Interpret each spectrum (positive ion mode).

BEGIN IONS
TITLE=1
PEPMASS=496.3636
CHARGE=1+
85.0649 42 C5H9O+
93.0699 40 C7H9+
95.0492 42 C6H7O+
95.0856 51 C7H11+
97.0648 42 C6H9O+
99.0441 53 C5H7O2+
107.0856 55 C8H11+
109.0649 57 C7H9O+
111.0805 42 C7H11O+
121.1012 44
133.1012 47
149.0963 40
167.1068 52
205.1224 46 C13H17O2+
223.1329 68 C13H19O3+
233.1538 49 C15H21O2+
241.1432 100 C13H21O4+
251.1642 68 C15H23O3+
END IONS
Tentative composition C28H50NO6+. RT 10.0 min.

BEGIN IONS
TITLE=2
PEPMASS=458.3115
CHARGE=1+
85.0649 67 C5H9O+
93.0700 50 C7H9+
95.0856 50 C7H11+
97.0648 45 C6H9O+
99.0441 57 C5H7O2+
107.0856 62 C8H11+
109.0649 57 C7H9O+
111.0806 64 C7H11O+
121.1013 52
123.0805 46
125.0962 56
133.1013 49
149.0963 51
151.1119 50
167.1068 100
223.1329 95 C13H19O3+
241.1434 94 C13H21O4+
251.1642 57 C15H23O3+
END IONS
C24H44NO7+; most likely C24H40O7 as [M+NH4]+. No structure assigned. RT 10.0 min.

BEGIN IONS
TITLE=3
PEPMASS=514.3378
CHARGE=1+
85.0649 52 C5H9O+
93.0699 39 C7H9+
95.0855 41 C7H11+
99.0441 50 C5H7O2+
107.0855 49 C8H11+
109.0649 45 C7H9O+
111.0805 44 C7H11O+
121.1012 42
127.0754 38
133.1012 42
151.1118 38
167.1068 54
173.1324 36 C13H17+
183.1019 49 C10H15O3+
209.1170 45 C12H17O3+
289.1802 36
307.1906 79 C18H27O4+
325.2012 100 C18H29O5+
END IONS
C27H48NO8+; most likely C27H44O8 as [M+NH4]+. No structure assigned. RT 10.1 min.

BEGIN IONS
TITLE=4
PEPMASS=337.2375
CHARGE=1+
81.0701 42 C6H9+
85.0649 60 C5H9O+
93.0699 69 C7H9+
95.0855 67 C7H11+
99.0441 100 C5H7O2+
107.0855 56 C8H11+
109.0648 46 C7H9O+
119.0855 41 C9H11+
121.1012 72
123.0804 48
125.0961 44
133.1012 75
145.1012 46
151.1118 45
159.1170 41
173.1326 95 C13H17+
301.2157 42 C20H29O2+
319.2270 47 C20H31O3+
END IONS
Composition C20H33O4+; not identified further. RT 10.1 min.

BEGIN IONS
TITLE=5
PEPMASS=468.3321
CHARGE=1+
85.0649 50 C5H9O+
93.0699 51 C7H9+
95.0856 42 C7H11+
99.0441 100 C5H7O2+
107.0856 63 C8H11+
109.0649 63 C7H9O+
111.0804 41 C7H11O+
121.1012 47
123.0805 41
125.0962 74
133.1012 50
149.0962 38
151.1119 49
159.1170 40
167.1068 52
183.1019 42 C10H15O3+
223.1325 46 C13H19O3+
241.1428 53 C13H21O4+
END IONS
C26H46NO6+; most likely C26H42O6 as [M+NH4]+. No structure assigned. RT 10.1 min.

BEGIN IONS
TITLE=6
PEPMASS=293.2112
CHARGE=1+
81.0700 48 C6H9+
85.0649 100 C5H9O+
93.0699 57 C7H9+
95.0855 69 C7H11+
99.0441 51 C5H7O2+
105.0700 51 C8H9+
107.0856 57 C8H11+
109.0649 58 C7H9O+
109.1013 44 C8H13+
119.0856 61 C9H11+
121.1012 48
123.0805 48
131.0856 81
133.1012 53
147.1169 70
159.1170 46
257.1902 47 C18H25O+
275.2010 64 C18H27O2+
END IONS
Composition C18H29O3+; not identified further. RT 10.1 min.

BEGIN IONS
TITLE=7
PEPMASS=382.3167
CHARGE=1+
85.1013 20 C6H13+
89.0598 100 C4H9O2+
107.0855 9 C8H11+
133.0859 52
149.0962 8
163.1330 5 C8H19O3+
167.1068 11
177.1123 10 C8H17O4+
203.0834 8
215.2007 7
239.1490 19 C10H23O6+
365.2901 27 C19H41O6+
END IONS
C19H44NO6+; most likely C19H40O6 as [M+NH4]+. No structure assigned. RT 10.1 min.
Chance of each structure for C19H40O6 [M+NH4]+: 3,6,9,12,15-Pentaoxatetracosan-1-ol, CCCCCCCCCOCCOCCOCCOCCOCCO 0.30; CC(C)CCCCCCOCCOCCOCCOCCOCCO 0.05; CCCCCC(C)CCOCCOCCOCCOCCOCCO 0.03; none of these 0.62

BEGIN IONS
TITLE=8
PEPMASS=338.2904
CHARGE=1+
85.1013 18 C6H13+
89.0598 100
107.0703 6 C4H11O3+
133.0860 42
151.0966 6
177.1123 9
195.1228 36 C8H19O5+
215.2007 6
321.2639 42 C17H37O5+
END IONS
C17H40NO5+; most likely C17H36O5 as [M+NH4]+. No structure assigned. RT 10.1 min.
Chance of each structure for C17H36O5 [M+NH4]+: 2-[2-[2-(2-nonoxyethoxy)ethoxy]ethoxy]ethanol, CCCCCCCCCOCCOCCOCCOCCO 0.34; 2-[2-[2-[2-(7-methyloctoxy)ethoxy]ethoxy]ethoxy]ethanol, CC(C)CCCCCCOCCOCCOCCOCCO 0.06; none of these 0.60

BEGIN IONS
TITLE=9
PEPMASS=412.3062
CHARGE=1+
81.0701 10 C6H9+
85.0649 6 C5H9O+
93.0699 11 C7H9+
95.0492 35 C6H7O+
95.0855 13 C7H11+
107.0856 9 C8H11+
109.1012 5 C8H13+
111.1168 6 C8H15+
113.0597 29 C6H9O2+
119.0856 5 C9H11+
121.1012 70
125.0961 10
133.1013 6
139.1118 85 C9H15O+
145.1012 5
151.1118 5
157.1224 100 C9H17O2+
221.1537 9 C14H21O2+
END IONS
Composition C23H42NO5+; not identified further. RT 10.1 min.

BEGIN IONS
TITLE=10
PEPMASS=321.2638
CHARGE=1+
81.0701 26 C6H9+
85.0649 28 C5H9O+
89.0598 100
93.0700 30 C7H9+
95.0492 23 C6H7O+
95.0856 35 C7H11+
99.0441 21 C5H7O2+
105.0700 21 C8H9+
107.0856 32 C8H11+
109.0649 34 C7H9O+
111.0805 24 C7H11O+
119.0856 26 C9H11+
121.1012 25
133.0860 36
133.1013 31
159.1170 22
175.1482 22 C13H19+
303.1960 24
END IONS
C17H37O5+; most likely C17H36O5 as [M+H]+. No structure assigned. RT 10.1 min.
Chance of each structure for C17H36O5 [M+H]+: 2-[2-[2-(2-nonoxyethoxy)ethoxy]ethoxy]ethanol, CCCCCCCCCOCCOCCOCCOCCO 0.18; none of these 0.82

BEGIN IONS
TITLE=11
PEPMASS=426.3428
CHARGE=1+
85.0649 39 C5H9O+
89.0598 100 C4H9O2+
93.0700 41 C7H9+
95.0492 36 C6H7O+
95.0856 34 C7H11+
99.0441 28 C5H7O2+
107.0856 49 C8H11+
109.0649 44 C7H9O+
111.0805 33 C7H11O+
121.1012 37
123.0805 28
125.0961 28
133.0863 56
133.1016 30
139.0754 31 C8H11O2+
149.0962 46
151.1119 29
167.1068 66
END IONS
C21H48NO7+; most likely C21H44O7 as [M+NH4]+. No structure assigned. Class: Organooxygen compounds. RT 10.1 min.
Chance of each structure for C21H44O7 [M+NH4]+: CCCCCCCCCOCCOCCOCCOCCOCCOCCO 0.18; none of these 0.82

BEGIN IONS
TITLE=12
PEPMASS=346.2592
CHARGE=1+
81.0701 10 C6H9+
85.0649 6 C5H9O+
93.0700 10 C7H9+
95.0856 16 C7H11+
97.1013 5 C7H13+
99.0805 6 C6H11O+
107.0856 11 C8H11+
109.1013 5 C8H13+
111.1169 6 C8H15+
121.1012 56
125.0962 12
137.0963 6
139.1118 58 C9H15O+
143.1068 35 C8H15O2+
157.1225 100 C9H17O2+
167.1069 5
247.1694 5 C16H23O2+
265.1801 12 C16H25O3+
END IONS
C18H36NO5+; most likely C18H32O5 as [M+NH4]+. No structure assigned. RT 10.1 min.

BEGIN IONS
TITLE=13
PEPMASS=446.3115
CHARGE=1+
85.0649 8 C5H9O+
95.0856 8 C7H11+
97.0649 11 C6H9O+
105.0699 7 C8H9+
107.0856 8 C8H11+
109.0649 15 C7H9O+
119.0856 7 C9H11+
121.0648 29
123.0805 10
125.0598 10 C7H9O2+
147.1169 11
151.1118 10
161.1326 10 C12H17+
189.1275 17 C13H17O+
195.1381 9 C12H19O2+
207.1381 100 C13H19O2+
225.1486 22 C13H21O3+
397.2588 13 C22H37O6+
END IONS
C23H44NO7+; most likely C23H40O7 as [M+NH4]+. No structure assigned. RT 10.2 min.

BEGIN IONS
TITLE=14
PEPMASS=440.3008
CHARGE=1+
85.0649 100 C5H9O+
89.0598 51
93.0700 71 C7H9+
95.0856 68 C7H11+
107.0856 79 C8H11+
109.0649 56 C7H9O+
111.0805 64 C7H11O+
121.1012 56
123.0805 58
125.0961 70
133.1013 62
151.1119 53
167.1068 75
173.1537 57 C10H21O2+
183.1020 53 C10H15O3+
355.2271 51 C23H31O3+
373.2379 79 C23H33O4+
391.2489 60 C23H35O5+
END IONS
Composition C24H42NO6+; not identified further. RT 10.2 min.

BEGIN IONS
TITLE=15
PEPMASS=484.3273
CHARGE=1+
85.0649 53 C5H9O+
93.0700 42 C7H9+
95.0856 45 C7H11+
99.0441 48 C5H7O2+
107.0856 52 C8H11+
109.0649 49 C7H9O+
111.0805 42 C7H11O+
121.1012 49
123.0805 40
125.0962 44
133.1012 41
151.1119 53
167.1068 58
183.1019 45 C10H15O3+
199.1327 100 C11H19O3+
207.1381 35 C13H19O2+
223.1323 36 C13H19O3+
417.2638 52 C25H37O5+
END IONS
C26H46NO7+; most likely C26H42O7 as [M+NH4]+. No structure assigned. RT 10.2 min.

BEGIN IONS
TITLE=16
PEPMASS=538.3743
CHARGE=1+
85.0649 38 C5H9O+
93.0699 37 C7H9+
95.0856 38 C7H11+
99.0441 51 C5H7O2+
107.0856 41 C8H11+
109.0649 44 C7H9O+
111.0805 33 C7H11O+
119.0856 38 C9H11+
121.1012 35
133.1012 42
159.1169 33
165.0911 36
167.1068 50
173.1326 40 C13H17+
183.1018 82 C10H15O3+
317.2112 61 C20H29O3+
335.2220 100 C20H31O4+
353.2327 39 C20H33O5+
END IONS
C30H52NO7+; most likely C30H48O7 as [M+NH4]+. No structure assigned. RT 10.2 min.

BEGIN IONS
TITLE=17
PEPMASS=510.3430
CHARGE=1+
85.0649 86 C5H9O+
93.0699 73 C7H9+
95.0492 66 C6H7O+
95.0856 80 C7H11+
99.0441 85 C5H7O2+
107.0856 87 C8H11+
109.0649 95 C7H9O+
111.0805 68 C7H11O+
119.0856 61 C9H11+
121.1012 74
123.0805 72
125.0962 64
133.1012 83
149.0962 72
151.1118 75
167.1068 100
183.1019 90 C10H15O3+
209.1532 60 C13H21O2+
END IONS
C28H48NO7+; most likely C28H44O7 as [M+NH4]+. No structure assigned. RT 10.2 min.

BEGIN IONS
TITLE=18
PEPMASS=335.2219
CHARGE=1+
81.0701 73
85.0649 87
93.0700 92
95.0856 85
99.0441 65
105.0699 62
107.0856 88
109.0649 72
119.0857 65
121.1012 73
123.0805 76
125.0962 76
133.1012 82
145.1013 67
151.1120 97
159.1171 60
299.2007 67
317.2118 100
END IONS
Unknown. RT 10.3 min.

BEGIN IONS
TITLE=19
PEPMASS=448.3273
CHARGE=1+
81.0700 5 C6H9+
93.0699 5 C7H9+
95.0855 7 C7H11+
109.1013 6 C8H13+
121.1012 40
139.1118 44 C9H15O+
157.1224 61 C9H17O2+
199.1329 100 C11H19O3+
END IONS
C23H46NO7+; most likely C23H42O7 as [M+NH4]+. No structure assigned. RT 10.3 min.

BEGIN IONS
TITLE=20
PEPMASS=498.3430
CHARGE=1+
85.0649 87 C5H9O+
93.0699 61 C7H9+
95.0855 66 C7H11+
99.0441 59 C5H7O2+
107.0856 77 C8H11+
109.0649 56 C7H9O+
111.0805 63 C7H11O+
121.1012 64
125.0961 55
133.1012 55
147.1169 52
149.0962 53
151.1118 53
159.1169 54
167.1068 72
183.1018 100 C10H15O3+
291.1954 51 C18H27O3+
309.2058 60 C18H29O4+
END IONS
Composition C27H48NO7+; not identified further. RT 10.3 min.

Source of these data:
Source given for the study: environmental samples
Instrument: Q Exactive
Study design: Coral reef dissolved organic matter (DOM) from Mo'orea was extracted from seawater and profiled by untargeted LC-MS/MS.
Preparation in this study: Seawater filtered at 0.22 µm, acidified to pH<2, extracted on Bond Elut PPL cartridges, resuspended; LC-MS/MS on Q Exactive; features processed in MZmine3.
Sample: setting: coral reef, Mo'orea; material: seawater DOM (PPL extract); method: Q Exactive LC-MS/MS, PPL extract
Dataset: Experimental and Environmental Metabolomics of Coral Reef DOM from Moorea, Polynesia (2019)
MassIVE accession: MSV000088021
